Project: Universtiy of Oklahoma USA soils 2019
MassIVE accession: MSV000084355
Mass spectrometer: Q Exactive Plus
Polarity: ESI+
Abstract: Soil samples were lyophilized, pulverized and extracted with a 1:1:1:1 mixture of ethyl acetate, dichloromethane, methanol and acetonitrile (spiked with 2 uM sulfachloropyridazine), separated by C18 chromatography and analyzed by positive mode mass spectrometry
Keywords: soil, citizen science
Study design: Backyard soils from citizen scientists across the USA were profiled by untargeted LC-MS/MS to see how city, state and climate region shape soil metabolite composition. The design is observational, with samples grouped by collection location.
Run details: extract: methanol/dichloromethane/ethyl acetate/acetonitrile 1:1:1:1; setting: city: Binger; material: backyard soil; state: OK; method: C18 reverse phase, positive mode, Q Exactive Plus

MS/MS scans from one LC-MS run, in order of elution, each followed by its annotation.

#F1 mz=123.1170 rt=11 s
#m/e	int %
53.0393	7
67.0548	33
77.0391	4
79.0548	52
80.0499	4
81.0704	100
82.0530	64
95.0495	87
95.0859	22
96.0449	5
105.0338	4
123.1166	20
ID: Assigned ions: 81.0704 C6H9+, 79.0548 C6H7+. Composition C9H15+; not identified further. Estimated probability 0.98.

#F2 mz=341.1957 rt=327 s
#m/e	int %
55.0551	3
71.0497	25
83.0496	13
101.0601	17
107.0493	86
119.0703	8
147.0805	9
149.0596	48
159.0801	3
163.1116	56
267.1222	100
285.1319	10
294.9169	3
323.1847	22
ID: Assigned ions: 267.1222 C14H19O5+, 163.1116 C11H15O+, 149.0596 C9H9O2+, 107.0493 C7H7O+. Composition C18H29O6+; not identified further. Class: Benzene and substituted derivatives. Estimated probability 1.00.

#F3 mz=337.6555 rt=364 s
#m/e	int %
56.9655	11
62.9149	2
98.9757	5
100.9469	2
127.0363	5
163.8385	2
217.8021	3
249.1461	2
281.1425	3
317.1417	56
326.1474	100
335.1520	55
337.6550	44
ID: No annotation.

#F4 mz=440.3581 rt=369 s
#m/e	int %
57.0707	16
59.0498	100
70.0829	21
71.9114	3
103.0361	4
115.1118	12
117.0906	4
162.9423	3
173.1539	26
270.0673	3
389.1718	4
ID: C22H50NO7+; most likely C22H46O7 as [M+NH4]+. No structure assigned. Class: Organooxygen compounds. Estimated probability 0.98.
Structure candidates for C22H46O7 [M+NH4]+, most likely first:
  CCCCOCC(C)OCC(C)OCC(C)OCC(C)OCC(C)OCC(C)O, p=0.44
  CCCCOC(C)COC(C)COC(C)COC(C)COC(C)COC(C)CO, p=0.14
  CC(C)COC(C)COC(C)COC(C)COC(C)COC(C)COC(C)CO, p=0.05
  not listed, p=0.37

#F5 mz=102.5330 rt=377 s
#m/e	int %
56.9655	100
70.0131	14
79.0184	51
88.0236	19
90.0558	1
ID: Not annotated.

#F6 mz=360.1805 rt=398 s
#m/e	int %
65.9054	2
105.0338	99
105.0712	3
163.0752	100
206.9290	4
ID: Composition C20H26NO5+; not identified further. Estimated probability 0.99.

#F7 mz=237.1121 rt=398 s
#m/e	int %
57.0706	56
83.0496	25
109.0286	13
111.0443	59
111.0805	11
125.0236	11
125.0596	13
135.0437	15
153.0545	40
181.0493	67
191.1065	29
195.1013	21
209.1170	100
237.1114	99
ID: Fragment formulas: 209.1170 C12H17O3+, 191.1065 C12H15O2+, 181.0493 C9H9O4+, 153.0545 C8H9O3+, 111.0443 C6H7O2+, 57.0706 C4H9+. Composition C13H17O4+; not identified further. Estimated probability 0.99.

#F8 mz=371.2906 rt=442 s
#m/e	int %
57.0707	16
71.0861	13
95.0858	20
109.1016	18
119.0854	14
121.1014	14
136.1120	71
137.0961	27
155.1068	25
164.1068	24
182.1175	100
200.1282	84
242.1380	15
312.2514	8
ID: Peaks explained: 200.1282 C10H18NO3+, 182.1175 C10H16NO2+, 136.1120 C9H14N+. Composition C20H39N2O4+; not identified further. Class: Fatty Acyls. Estimated probability 1.00.

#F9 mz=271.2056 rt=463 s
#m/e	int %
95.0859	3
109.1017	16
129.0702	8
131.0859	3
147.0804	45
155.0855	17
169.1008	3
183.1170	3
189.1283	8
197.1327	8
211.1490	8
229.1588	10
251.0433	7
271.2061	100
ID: Assigned ions: 229.1588 C16H21O+, 211.1490 C16H19+, 189.1283 C13H17O+, 155.0855 C12H11+, 147.0804 C10H11O+, 109.1017 C8H13+. Composition C19H27O+; not identified further. Estimated probability 0.97.

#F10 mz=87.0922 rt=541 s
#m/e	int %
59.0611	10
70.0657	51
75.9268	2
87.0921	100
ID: Main product ions: 70.0657 C4H8N+, 59.0611 C2H7N2+. C4H11N2+; most likely C4H10N2 as [M+H]+. No structure assigned. Estimated probability 0.95.
Structure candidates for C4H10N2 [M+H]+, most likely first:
  Piperazine, C1CNCCN1, p=0.34
  pyrrolidin-3-amine, NC1CCNC1, p=0.20
  not listed, p=0.46

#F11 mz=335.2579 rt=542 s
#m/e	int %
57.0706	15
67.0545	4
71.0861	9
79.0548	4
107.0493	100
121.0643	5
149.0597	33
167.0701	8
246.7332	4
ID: Fragment formulas: 149.0597 C9H9O2+, 107.0493 C7H7O+, 57.0706 C4H9+. C21H35O3+; most likely C21H34O3 as [M+H]+. No structure assigned. Estimated probability 0.99.

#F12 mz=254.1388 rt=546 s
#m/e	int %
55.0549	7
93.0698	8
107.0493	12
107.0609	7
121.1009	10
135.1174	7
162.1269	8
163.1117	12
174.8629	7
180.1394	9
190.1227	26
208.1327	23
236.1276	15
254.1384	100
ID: Peaks explained: 236.1276 C13H18NO3+, 208.1327 C12H18NO2+, 190.1227 C12H16NO+, 163.1117 C11H15O+. Composition C13H20NO4+; not identified further. Estimated probability 0.99.

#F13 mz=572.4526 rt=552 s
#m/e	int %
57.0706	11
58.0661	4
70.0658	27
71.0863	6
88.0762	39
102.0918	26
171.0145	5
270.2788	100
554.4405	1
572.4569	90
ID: Fragment formulas: 270.2788 C17H36NO+, 88.0762 C4H10NO+. Formula only (level 4): C32H61NO7, [M+H]+.

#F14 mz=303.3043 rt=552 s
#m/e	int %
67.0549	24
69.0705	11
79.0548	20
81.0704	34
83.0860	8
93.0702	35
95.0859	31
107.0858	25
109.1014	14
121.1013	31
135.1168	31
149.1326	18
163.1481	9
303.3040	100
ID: Peaks explained: 135.1168 C10H15+, 93.0702 C7H9+, 81.0704 C6H9+. Composition C22H39+; not identified further. Estimated probability 0.98.
Structure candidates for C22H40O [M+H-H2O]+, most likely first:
  2-ethyl-3-[(2Z,5Z)-octadeca-2,5-dienyl]oxirane, CCCCCCCCCCCCC=CCC=CCC1OC1CC, p=0.05
  CCC=CCC=CCC=CC(O)CCCCCCCCCCC (in silico), p=0.03
  2-dodecyl-3-[(2Z,5Z)-octa-2,5-dienyl]oxirane, CCC=CCC=CCC1OC1CCCCCCCCCCCC, p=0.03
  not listed, p=0.89

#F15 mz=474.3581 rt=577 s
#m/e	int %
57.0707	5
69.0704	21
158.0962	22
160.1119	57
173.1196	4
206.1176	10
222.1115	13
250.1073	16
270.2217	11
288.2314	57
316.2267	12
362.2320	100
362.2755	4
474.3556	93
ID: Assigned ions: 362.2320 C21H32NO4+, 288.2314 C19H30NO+, 160.1119 C11H14N+. Composition C29H48NO4+; not identified further. Estimated probability 0.97.

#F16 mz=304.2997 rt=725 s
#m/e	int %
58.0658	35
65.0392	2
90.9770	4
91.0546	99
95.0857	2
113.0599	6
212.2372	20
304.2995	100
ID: Composition C21H38N+; not identified further. Class: Benzene and substituted derivatives. Estimated probability 1.00.
